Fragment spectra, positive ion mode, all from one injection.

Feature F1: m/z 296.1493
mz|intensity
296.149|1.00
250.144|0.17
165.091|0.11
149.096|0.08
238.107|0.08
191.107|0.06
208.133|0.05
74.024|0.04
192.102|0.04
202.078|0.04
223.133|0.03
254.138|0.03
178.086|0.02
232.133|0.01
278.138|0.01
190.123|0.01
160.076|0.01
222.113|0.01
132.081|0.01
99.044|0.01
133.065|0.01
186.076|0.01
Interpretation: Ion C15H22NO5+, likely [M+H]+ of C15H21NO5; structure open. RT 3.0 min.
Annotated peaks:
- 296.149 = C15H22NO5+ (precursor)
- 278.138 = C15H20NO4+ (loss of H2O)
- 254.138 = C13H20NO4+ (loss of C2H2O)
- 250.144 = C14H20NO3+ (loss of CH2O2)
- 238.107 = C12H16NO4+ (loss of C3H6O)
- 232.133 = C14H18NO2+ (loss of CH2O2 + H2O)
- 223.133 = C13H19O3+ (loss of C2H3NO2)
- 222.113 = C12H16NO3+ (loss of C3H6O2)
- 208.133 = C12H18NO2+ (loss of C3H4O3)
- 192.102 = C11H14NO2+
- 191.107 = C12H15O2+
- 190.123 = C12H16NO+
- 186.076 = C8H12NO4+
- 178.086 = C10H12NO2+
- 165.091 = C10H13O2+
- 160.076 = C10H10NO+
- 149.096 = C10H13O+
- 133.065 = C9H9O+
- 132.081 = C9H10N+
- 99.044 = C5H7O2+
- 74.024 = C2H4NO2+

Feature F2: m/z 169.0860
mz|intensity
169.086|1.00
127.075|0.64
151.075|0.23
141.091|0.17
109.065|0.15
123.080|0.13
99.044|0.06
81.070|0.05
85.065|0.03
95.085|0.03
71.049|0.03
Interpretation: Ion C9H13O3+, likely [M+H]+ of C9H12O3; structure open. RT 3.0 min.
Annotated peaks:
- 169.086 = C9H13O3+ (precursor)
- 151.075 = C9H11O2+ (loss of H2O)
- 141.091 = C8H13O2+ (loss of CO)
- 127.075 = C7H11O2+ (loss of C2H2O)
- 123.080 = C8H11O+ (loss of CH2O2)
- 109.065 = C7H9O+ (loss of C2H4O2)
- 99.044 = C5H7O2+ (loss of C4H6O)
- 95.085 = C7H11+ (loss of C2H2O3)
- 85.065 = C5H9O+ (loss of C4H4O2)
- 81.070 = C6H9+ (loss of C3H4O3)
- 71.049 = C4H7O+ (loss of C5H6O2)
Possible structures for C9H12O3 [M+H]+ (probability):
- 3-methyl-4,7-dioxooct-2-enal, CC(=O)CCC(=O)C(C)=CC=O: 0.06
- 3-acetyl-4-methylhex-3-ene-2,5-dione, CC(=O)C(C)=C(C(C)=O)C(C)=O: 0.05
- 4-acetylhept-3-ene-2,6-dione, CC(=O)C=C(CC(C)=O)C(C)=O: 0.04
- CC(=O)C1=C(C)OC2OCCC12: 0.04
- something else: 0.81

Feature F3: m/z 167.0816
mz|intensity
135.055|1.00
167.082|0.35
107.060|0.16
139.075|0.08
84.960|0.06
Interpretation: Ion C8H11N2O2+, likely [M+H]+ of C8H10N2O2; structure open. RT 3.0 min.
Annotated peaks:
- 167.082 = C8H11N2O2+ (precursor)
- 135.055 = C7H7N2O+ (loss of CH4O)
- 107.060 = C6H7N2+ (loss of C2H4O2)

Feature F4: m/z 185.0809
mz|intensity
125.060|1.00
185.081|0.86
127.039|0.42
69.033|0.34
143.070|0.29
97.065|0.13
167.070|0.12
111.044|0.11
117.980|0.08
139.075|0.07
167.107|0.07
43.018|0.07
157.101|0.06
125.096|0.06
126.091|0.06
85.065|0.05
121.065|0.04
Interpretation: Ion C9H13O4+, likely [M+H]+ of C9H12O4; structure open. RT 3.1 min.
Annotated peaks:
- 185.081 = C9H13O4+ (precursor)
- 167.070 = C9H11O3+ (loss of H2O)
- 143.070 = C7H11O3+ (loss of C2H2O)
- 139.075 = C8H11O2+ (loss of CH2O2)
- 127.039 = C6H7O3+ (loss of C3H6O)
- 125.060 = C7H9O2+ (loss of C2H4O2)
- 121.065 = C8H9O+ (loss of CH2O2 + H2O)
- 111.044 = C6H7O2+ (loss of C3H6O2)
- 97.065 = C6H9O+ (loss of C3H4O3)
- 85.065 = C5H9O+
- 69.033 = C4H5O+
- 43.018 = C2H3O+

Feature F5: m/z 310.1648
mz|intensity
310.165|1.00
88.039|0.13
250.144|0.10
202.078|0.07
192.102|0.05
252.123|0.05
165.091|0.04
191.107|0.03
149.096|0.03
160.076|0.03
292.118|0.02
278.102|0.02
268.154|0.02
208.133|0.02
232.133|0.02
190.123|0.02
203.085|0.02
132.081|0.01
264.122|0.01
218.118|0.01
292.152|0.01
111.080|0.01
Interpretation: Composition C16H24NO5+; not identified further. RT 3.1 min.
Annotated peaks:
- 310.165 = C16H24NO5+ (precursor)
- 268.154 = C14H22NO4+ (loss of C2H2O)
- 264.122 = C14H18NO4+ (loss of C2H6O)
- 252.123 = C13H18NO4+ (loss of C3H6O)
- 250.144 = C14H20NO3+ (loss of C2H4O2)
- 232.133 = C14H18NO2+ (loss of C2H6O3)
- 218.118 = C13H16NO2+ (loss of C3H8O3)
- 208.133 = C12H18NO2+
- 192.102 = C11H14NO2+
- 191.107 = C12H15O2+
- 190.123 = C12H16NO+
- 165.091 = C10H13O2+
- 160.076 = C10H10NO+
- 149.096 = C10H13O+
- 132.081 = C9H10N+
- 111.080 = C7H11O+
- 88.039 = C3H6NO2+

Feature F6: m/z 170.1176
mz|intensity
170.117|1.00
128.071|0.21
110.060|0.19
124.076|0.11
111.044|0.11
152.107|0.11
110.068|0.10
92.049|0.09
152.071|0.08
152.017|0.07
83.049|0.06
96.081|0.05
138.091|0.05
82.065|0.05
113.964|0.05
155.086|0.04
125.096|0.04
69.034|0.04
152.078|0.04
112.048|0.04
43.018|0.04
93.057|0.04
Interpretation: Composition C9H16NO2+; not identified further. RT 3.2 min.
Annotated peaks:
- 170.117 = C9H16NO2+ (precursor)
- 152.107 = C9H14NO+ (loss of H2O)
- 138.091 = C8H12NO+ (loss of CH4O)
- 128.071 = C6H10NO2+ (loss of C3H6)
- 125.096 = C8H13O+ (loss of CH3NO)
- 124.076 = C7H10NO+ (loss of C2H6O)
- 111.044 = C6H7O2+ (loss of C3H9N)
- 110.060 = C6H8NO+ (loss of C3H8O)
- 96.081 = C6H10N+ (loss of C3H6O2)
- 93.057 = C6H7N+•
- 92.049 = C6H6N+ (loss of C3H10O2)
- 83.049 = C5H7O+ (loss of C4H9NO)
- 82.065 = C5H8N+ (loss of C4H8O2)
- 69.034 = C4H5O+
- 43.018 = C2H3O+

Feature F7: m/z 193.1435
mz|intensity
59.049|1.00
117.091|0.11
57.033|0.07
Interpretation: Ion C9H21O4+, likely [M+H]+ of C9H20O4; structure open. Likely class: Organooxygen compounds. RT 3.2 min.
Annotated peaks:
- 117.091 = C6H13O2+ (loss of C3H8O2)
- 59.049 = C3H7O+
- 57.033 = C3H5O+
Possible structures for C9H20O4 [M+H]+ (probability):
- 2-[2-(2-hydroxypropoxy)propoxy]propan-1-ol, CC(O)COC(C)COC(C)CO: 0.33
- 3-[3-(3-hydroxypropoxy)propoxy]propan-1-ol, OCCCOCCCOCCCO: 0.07
- something else: 0.60

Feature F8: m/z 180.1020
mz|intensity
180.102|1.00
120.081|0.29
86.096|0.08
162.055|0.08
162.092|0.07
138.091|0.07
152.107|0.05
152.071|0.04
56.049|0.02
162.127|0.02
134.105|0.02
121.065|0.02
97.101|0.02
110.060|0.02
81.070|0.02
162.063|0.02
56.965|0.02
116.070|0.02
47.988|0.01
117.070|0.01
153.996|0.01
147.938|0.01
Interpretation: Ion C10H14NO2+, likely [M+H]+ of C10H13NO2; structure open. RT 3.2 min.
Annotated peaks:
- 180.102 = C10H14NO2+ (precursor)
- 162.092 = C10H12NO+ (loss of H2O)
- 152.107 = C9H14NO+ (loss of CO)
- 152.071 = C8H10NO2+ (loss of C2H4)
- 138.091 = C8H12NO+ (loss of C2H2O)
- 121.065 = C8H9O+ (loss of C2H5NO)
- 120.081 = C8H10N+ (loss of C2H4O2)
- 117.070 = C9H9+ (loss of CH5NO2)
- 116.070 = C5H10NO2+ (loss of C5H4)
- 110.060 = C6H8NO+ (loss of C4H6O)
- 97.101 = C7H13+ (loss of C3HNO2)
- 81.070 = C6H9+ (loss of C4H5NO2)
- 56.049 = C3H6N+

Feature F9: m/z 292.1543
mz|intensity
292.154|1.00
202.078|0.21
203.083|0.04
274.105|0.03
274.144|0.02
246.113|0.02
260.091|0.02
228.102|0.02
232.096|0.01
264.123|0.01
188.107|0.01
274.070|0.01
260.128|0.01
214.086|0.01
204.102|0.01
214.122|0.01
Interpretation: Composition C16H22NO4+; not identified further. RT 3.2 min.
Annotated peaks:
- 292.154 = C16H22NO4+ (precursor)
- 274.144 = C16H20NO3+ (loss of H2O)
- 264.123 = C14H18NO4+ (loss of C2H4)
- 260.128 = C15H18NO3+ (loss of CH4O)
- 246.113 = C14H16NO3+ (loss of C2H6O)
- 232.096 = C13H14NO3+ (loss of C3H8O)
- 228.102 = C14H14NO2+ (loss of C2H8O2)
- 214.122 = C14H16NO+ (loss of C2H6O3)
- 214.086 = C13H12NO2+ (loss of C3H10O2)
- 204.102 = C12H14NO2+ (loss of C4H8O2)
- 188.107 = C12H14NO+

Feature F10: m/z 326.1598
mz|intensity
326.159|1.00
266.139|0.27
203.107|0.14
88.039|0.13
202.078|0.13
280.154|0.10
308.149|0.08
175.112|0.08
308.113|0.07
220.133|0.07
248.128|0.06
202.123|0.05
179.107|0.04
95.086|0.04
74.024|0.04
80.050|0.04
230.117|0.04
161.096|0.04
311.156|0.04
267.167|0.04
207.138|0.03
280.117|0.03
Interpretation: Ion C16H24NO6+, likely [M+H]+ of C16H23NO6; structure open. RT 3.3 min.
Annotated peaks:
- 326.159 = C16H24NO6+ (precursor)
- 308.149 = C16H22NO5+ (loss of H2O)
- 280.154 = C15H22NO4+ (loss of CH2O2)
- 280.117 = C14H18NO5+ (loss of C2H6O)
- 266.139 = C14H20NO4+ (loss of C2H4O2)
- 248.128 = C14H18NO3+ (loss of C2H6O3)
- 230.117 = C14H16NO2+ (loss of C2H8O4)
- 220.133 = C13H18NO2+
- 207.138 = C13H19O2+
- 203.107 = C13H15O2+
- 202.123 = C13H16NO+
- 179.107 = C11H15O2+
- 175.112 = C12H15O+
- 161.096 = C11H13O+
- 95.086 = C7H11+
- 88.039 = C3H6NO2+
- 80.050 = C5H6N+
- 74.024 = C2H4NO2+

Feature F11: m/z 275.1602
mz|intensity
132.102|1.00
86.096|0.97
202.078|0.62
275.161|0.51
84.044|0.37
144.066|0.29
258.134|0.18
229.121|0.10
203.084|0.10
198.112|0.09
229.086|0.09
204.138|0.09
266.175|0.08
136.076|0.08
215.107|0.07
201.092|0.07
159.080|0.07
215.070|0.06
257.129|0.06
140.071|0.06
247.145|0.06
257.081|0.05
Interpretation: Ion C12H23N2O5+, likely [M+H]+ of C12H22N2O5; structure open. RT 3.3 min.
Annotated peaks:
- 275.161 = C12H23N2O5+ (precursor)
- 258.134 = C12H20NO5+ (loss of NH3)
- 198.112 = C10H16NO3+ (loss of C2H7NO2)
- 159.080 = C11H11O+
- 144.066 = C6H10NO3+
- 140.071 = C7H10NO2+
- 136.076 = C8H10NO+
- 132.102 = C6H14NO2+
- 86.096 = C5H12N+
- 84.044 = C4H6NO+

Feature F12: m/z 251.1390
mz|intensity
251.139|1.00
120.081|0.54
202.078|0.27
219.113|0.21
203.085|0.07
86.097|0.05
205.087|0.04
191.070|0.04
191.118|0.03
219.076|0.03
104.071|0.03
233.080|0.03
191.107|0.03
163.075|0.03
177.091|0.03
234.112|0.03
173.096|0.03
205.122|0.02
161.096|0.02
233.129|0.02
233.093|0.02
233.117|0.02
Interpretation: Ion C13H19N2O3+, likely [M+H]+ of C13H18N2O3; structure open. Likely class: Carboxylic acids and derivatives. RT 3.3 min.
Annotated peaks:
- 251.139 = C13H19N2O3+ (precursor)
- 234.112 = C13H16NO3+ (loss of NH3)
- 233.129 = C13H17N2O2+ (loss of H2O)
- 219.113 = C12H15N2O2+ (loss of CH4O)
- 205.087 = C12H13O3+ (loss of CH6N2)
- 191.118 = C11H15N2O+ (loss of C2H4O2)
- 191.107 = C12H15O2+ (loss of CH4N2O)
- 191.070 = C11H11O3+ (loss of C2H8N2)
- 177.091 = C11H13O2+ (loss of C2H6N2O)
- 173.096 = C12H13O+ (loss of CH6N2O2)
- 163.075 = C10H11O2+ (loss of C3H8N2O)
- 161.096 = C11H13O+ (loss of C2H6N2O2)
- 120.081 = C8H10N+
- 104.071 = C4H10NO2+
- 86.097 = C5H12N+

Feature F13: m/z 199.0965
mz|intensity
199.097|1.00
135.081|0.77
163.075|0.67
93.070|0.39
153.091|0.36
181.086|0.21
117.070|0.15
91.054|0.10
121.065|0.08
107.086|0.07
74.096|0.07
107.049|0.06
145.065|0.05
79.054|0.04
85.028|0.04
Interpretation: Composition C10H15O4+; not identified further. RT 3.3 min.
Annotated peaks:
- 199.097 = C10H15O4+ (precursor)
- 181.086 = C10H13O3+ (loss of H2O)
- 163.075 = C10H11O2+ (loss of 2 H2O)
- 153.091 = C9H13O2+ (loss of CH2O2)
- 145.065 = C10H9O+ (loss of 3 H2O)
- 135.081 = C9H11O+ (loss of CH2O2 + H2O)
- 121.065 = C8H9O+ (loss of C2H6O3)
- 117.070 = C9H9+ (loss of CH6O4)
- 107.086 = C8H11+ (loss of C2H4O4)
- 107.049 = C7H7O+ (loss of C3H8O3)
- 93.070 = C7H9+
- 91.054 = C7H7+
- 85.028 = C4H5O2+
- 79.054 = C6H7+

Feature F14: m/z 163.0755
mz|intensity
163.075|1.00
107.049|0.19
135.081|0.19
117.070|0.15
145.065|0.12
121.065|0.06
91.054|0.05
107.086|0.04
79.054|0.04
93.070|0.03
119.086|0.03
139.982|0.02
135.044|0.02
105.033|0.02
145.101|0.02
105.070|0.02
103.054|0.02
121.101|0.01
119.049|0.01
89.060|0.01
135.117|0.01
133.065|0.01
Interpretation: Composition C10H11O2+; not identified further. RT 3.3 min.
Annotated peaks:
- 163.075 = C10H11O2+ (precursor)
- 145.065 = C10H9O+ (loss of H2O)
- 135.081 = C9H11O+ (loss of CO)
- 135.044 = C8H7O2+ (loss of C2H4)
- 133.065 = C9H9O+ (loss of CH2O)
- 121.065 = C8H9O+ (loss of C2H2O)
- 119.086 = C9H11+ (loss of CO2)
- 119.049 = C8H7O+ (loss of C2H4O)
- 117.070 = C9H9+ (loss of CH2O2)
- 107.086 = C8H11+ (loss of C2O2)
- 107.049 = C7H7O+ (loss of C3H4O)
- 105.070 = C8H9+ (loss of C2H2O2)
- 105.033 = C7H5O+ (loss of C3H6O)
- 103.054 = C8H7+ (loss of C2H4O2)
- 93.070 = C7H9+ (loss of C3H2O2)
- 91.054 = C7H7+ (loss of C3H4O2)
- 79.054 = C6H7+ (loss of C4H4O2)

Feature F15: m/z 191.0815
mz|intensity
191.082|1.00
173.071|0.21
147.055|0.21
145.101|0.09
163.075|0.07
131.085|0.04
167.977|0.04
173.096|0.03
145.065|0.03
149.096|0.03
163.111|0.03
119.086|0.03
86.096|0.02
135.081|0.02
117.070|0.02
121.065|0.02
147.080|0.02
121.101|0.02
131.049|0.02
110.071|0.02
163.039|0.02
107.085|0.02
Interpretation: Composition C10H11N2O2+; not identified further. RT 3.3 min.
Annotated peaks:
- 191.082 = C10H11N2O2+ (precursor)
- 173.071 = C10H9N2O+ (loss of H2O)
- 147.055 = C8H7N2O+ (loss of C2H4O)
- 135.081 = C9H11O+ (loss of CN2O)
- 131.049 = C9H7O+ (loss of CH4N2O)
- 121.065 = C8H9O+ (loss of C2H2N2O)
- 119.086 = C9H11+ (loss of CN2O2)
- 117.070 = C9H9+ (loss of CH2N2O2)
- 107.085 = C8H11+ (loss of C2N2O2)

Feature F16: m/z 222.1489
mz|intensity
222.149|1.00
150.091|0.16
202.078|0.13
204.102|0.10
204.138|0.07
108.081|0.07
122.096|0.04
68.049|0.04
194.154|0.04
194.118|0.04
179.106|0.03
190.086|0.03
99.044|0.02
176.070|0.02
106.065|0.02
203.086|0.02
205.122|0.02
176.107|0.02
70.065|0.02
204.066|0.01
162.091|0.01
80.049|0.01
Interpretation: Composition C13H20NO2+; not identified further. RT 3.3 min.
Annotated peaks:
- 222.149 = C13H20NO2+ (precursor)
- 205.122 = C13H17O2+ (loss of NH3)
- 204.138 = C13H18NO+ (loss of H2O)
- 194.154 = C12H20NO+ (loss of CO)
- 194.118 = C11H16NO2+ (loss of C2H4)
- 179.106 = C11H15O2+ (loss of C2H5N)
- 176.107 = C11H14NO+ (loss of C2H6O)
- 162.091 = C10H12NO+ (loss of C3H8O)
- 150.091 = C9H12NO+ (loss of C4H8O)
- 122.096 = C8H12N+
- 108.081 = C7H10N+
- 106.065 = C7H8N+
- 99.044 = C5H7O2+
- 80.049 = C5H6N+
- 70.065 = C4H8N+
- 68.049 = C4H6N+

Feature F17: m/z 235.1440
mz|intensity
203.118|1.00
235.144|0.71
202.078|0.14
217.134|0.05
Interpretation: Ion C13H19N2O2+, likely [M+H]+ of C13H18N2O2; structure open. RT 3.3 min.
Annotated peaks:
- 235.144 = C13H19N2O2+ (precursor)
- 217.134 = C13H17N2O+ (loss of H2O)
- 203.118 = C12H15N2O+ (loss of CH4O)

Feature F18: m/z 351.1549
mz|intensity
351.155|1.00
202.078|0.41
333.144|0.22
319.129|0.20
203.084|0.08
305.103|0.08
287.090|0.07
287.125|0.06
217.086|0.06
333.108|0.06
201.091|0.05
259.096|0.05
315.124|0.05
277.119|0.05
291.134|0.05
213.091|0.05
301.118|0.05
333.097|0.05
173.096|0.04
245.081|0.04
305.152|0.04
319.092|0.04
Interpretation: Composition C17H23N2O6+; not identified further. RT 3.4 min.
Annotated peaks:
- 351.155 = C17H23N2O6+ (precursor)
- 333.144 = C17H21N2O5+ (loss of H2O)
- 319.129 = C16H19N2O5+ (loss of CH4O)
- 305.103 = C16H17O6+ (loss of CH6N2)
- 301.118 = C16H17N2O4+ (loss of CH6O2)
- 291.134 = C15H19N2O4+ (loss of C2H4O2)
- 277.119 = C14H17N2O4+ (loss of C3H6O2)
- 259.096 = C15H15O4+ (loss of C2H8N2O2)
- 245.081 = C14H13O4+
- 217.086 = C13H13O3+
- 213.091 = C14H13O2+
- 201.091 = C13H13O2+
- 173.096 = C12H13O+

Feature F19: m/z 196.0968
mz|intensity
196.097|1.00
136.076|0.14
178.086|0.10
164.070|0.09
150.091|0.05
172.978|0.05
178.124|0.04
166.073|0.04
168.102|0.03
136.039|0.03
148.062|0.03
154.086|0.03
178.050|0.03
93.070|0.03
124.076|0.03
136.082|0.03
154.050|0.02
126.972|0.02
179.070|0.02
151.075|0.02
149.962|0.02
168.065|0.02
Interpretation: Composition C10H14NO3+; not identified further. RT 3.4 min.
Annotated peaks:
- 196.097 = C10H14NO3+ (precursor)
- 179.070 = C10H11O3+ (loss of NH3)
- 178.086 = C10H12NO2+ (loss of H2O)
- 168.102 = C9H14NO2+ (loss of CO)
- 168.065 = C8H10NO3+ (loss of C2H4)
- 164.070 = C9H10NO2+ (loss of CH4O)
- 154.086 = C8H12NO2+ (loss of C2H2O)
- 154.050 = C7H8NO3+ (loss of C3H6)
- 151.075 = C9H11O2+ (loss of CH3NO)
- 150.091 = C9H12NO+ (loss of CH2O2)
- 136.076 = C8H10NO+ (loss of C2H4O2)
- 136.039 = C7H6NO2+ (loss of C3H8O)
- 124.076 = C7H10NO+ (loss of C3H4O2)
- 93.070 = C7H9+

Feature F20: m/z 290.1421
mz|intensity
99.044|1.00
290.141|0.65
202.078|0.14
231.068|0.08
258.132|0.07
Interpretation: Composition C13H24NO4S+; not identified further. RT 3.4 min.
Annotated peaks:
- 290.141 = C13H24NO4S+ (precursor)
- 231.068 = C10H15O4S+ (loss of C3H9N)
- 99.044 = C5H7O2+

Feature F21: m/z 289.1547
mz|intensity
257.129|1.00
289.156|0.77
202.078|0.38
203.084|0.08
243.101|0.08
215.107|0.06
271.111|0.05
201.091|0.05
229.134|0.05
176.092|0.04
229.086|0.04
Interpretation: Ion formula probably C16H21N2O3+. RT 3.4 min.
Annotated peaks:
- 289.156 = C16H21N2O3+ (precursor)
- 257.129 = C15H17N2O2+ (loss of CH4O)
- 243.101 = C15H15O3+ (loss of CH6N2)
- 229.134 = C14H17N2O+ (loss of C2H4O2)
- 229.086 = C14H13O3+ (loss of C2H8N2)
- 215.107 = C14H15O2+ (loss of C2H6N2O)
- 201.091 = C13H13O2+ (loss of C3H8N2O)

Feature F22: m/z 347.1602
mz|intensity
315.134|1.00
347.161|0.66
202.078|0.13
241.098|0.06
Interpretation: Composition C18H23N2O5+; not identified further. RT 3.4 min.
Annotated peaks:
- 347.161 = C18H23N2O5+ (precursor)
- 315.134 = C17H19N2O4+ (loss of CH4O)
- 241.098 = C14H13N2O2+

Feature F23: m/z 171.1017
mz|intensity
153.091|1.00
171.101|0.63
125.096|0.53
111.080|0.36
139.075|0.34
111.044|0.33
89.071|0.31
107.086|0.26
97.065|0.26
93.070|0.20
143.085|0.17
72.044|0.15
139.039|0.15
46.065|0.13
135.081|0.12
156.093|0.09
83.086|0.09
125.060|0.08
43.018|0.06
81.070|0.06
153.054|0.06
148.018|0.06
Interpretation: Composition C9H15O3+; not identified further. RT 3.4 min.
Annotated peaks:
- 171.101 = C9H15O3+ (precursor)
- 153.091 = C9H13O2+ (loss of H2O)
- 139.075 = C8H11O2+ (loss of CH4O)
- 135.081 = C9H11O+ (loss of 2 H2O)
- 125.096 = C8H13O+ (loss of CH2O2)
- 125.060 = C7H9O2+ (loss of C2H6O)
- 111.080 = C7H11O+ (loss of C2H4O2)
- 111.044 = C6H7O2+ (loss of C3H8O)
- 107.086 = C8H11+ (loss of CH2O2 + H2O)
- 97.065 = C6H9O+ (loss of C3H6O2)
- 93.070 = C7H9+ (loss of C2H6O3)
- 83.086 = C6H11+ (loss of C3H4O3)
- 81.070 = C6H9+ (loss of C3H6O3)
- 43.018 = C2H3O+

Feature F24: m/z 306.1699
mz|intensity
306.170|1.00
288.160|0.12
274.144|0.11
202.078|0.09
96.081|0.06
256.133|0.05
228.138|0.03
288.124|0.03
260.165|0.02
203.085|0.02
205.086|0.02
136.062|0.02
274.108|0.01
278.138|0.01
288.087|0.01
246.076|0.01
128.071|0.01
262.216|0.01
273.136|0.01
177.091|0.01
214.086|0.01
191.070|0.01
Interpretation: Ion C17H24NO4+, likely [M+H]+ of C17H23NO4; structure open. RT 3.4 min.
Annotated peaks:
- 306.170 = C17H24NO4+ (precursor)
- 288.160 = C17H22NO3+ (loss of H2O)
- 278.138 = C15H20NO4+ (loss of C2H4)
- 274.144 = C16H20NO3+ (loss of CH4O)
- 260.165 = C16H22NO2+ (loss of CH2O2)
- 256.133 = C16H18NO2+ (loss of CH6O2)
- 228.138 = C15H18NO+ (loss of C2H6O3)
- 205.086 = C12H13O3+
- 191.070 = C11H11O3+
- 177.091 = C11H13O2+
- 128.071 = C6H10NO2+
- 96.081 = C6H10N+
Possible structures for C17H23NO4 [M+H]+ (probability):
- COC1CC=C2CCN3CCCC4(O)COC(=O)C=C4C23C1: 0.21
- COC1CC=C2CCN3CCCC4(CO)OC(=O)C=C4C23C1: 0.06
- CCC1=CC2CC3(OC(=O)C=C13)C1CCC(C(OC)OC)N21: 0.04
- COC(=O)CCC1CC2=CC(=O)OC23CC1N1CCCCC13 (in silico): 0.03
- something else: 0.66

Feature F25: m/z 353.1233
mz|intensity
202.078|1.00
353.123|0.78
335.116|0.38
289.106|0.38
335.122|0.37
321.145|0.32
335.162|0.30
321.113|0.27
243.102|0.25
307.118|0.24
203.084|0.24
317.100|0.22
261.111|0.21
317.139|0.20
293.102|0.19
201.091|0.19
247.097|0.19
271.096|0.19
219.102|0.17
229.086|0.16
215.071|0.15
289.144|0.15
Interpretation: Ion C17H21O8+, likely [M+H]+ of C17H20O8; structure open. RT 3.5 min.
Annotated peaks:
- 353.123 = C17H21O8+ (precursor)
- 307.118 = C16H19O6+ (loss of CH2O2)
- 293.102 = C15H17O6+ (loss of C2H4O2)
- 289.106 = C16H17O5+ (loss of CH2O2 + H2O)
- 271.096 = C16H15O4+ (loss of CH6O4)
- 247.097 = C14H15O4+
- 243.102 = C15H15O3+
- 229.086 = C14H13O3+
- 219.102 = C13H15O3+
- 215.071 = C13H11O3+
- 201.091 = C13H13O2+
Possible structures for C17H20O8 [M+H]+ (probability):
- Perenniporide d, CCc1c(OC)cc2c(c1O)C(=O)CC1(OC)OC(=O)C(O)CC21O: 0.20
- something else: 0.80

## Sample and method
Listed for the study as a whole: Synechococcus, environmental samples
Acquired on: Orbitrap Exploris 480
Study design: An interlaboratory ring trial of LC-MS/MS on dissolved organic matter (DOM) from seawater mixed with a Synechococcus algal extract at defined proportions. The design compares sample mixes of marine DOM and algal extract, with blanks and QC mixes, to test reproducibility across laboratories.
Method: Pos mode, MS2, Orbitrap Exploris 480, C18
Material: marine DOM extract only
Data set: DOM Interlab Ring Trial LCMS - Lab 26
Tags: LCMS, DOM, Algal, Interlab
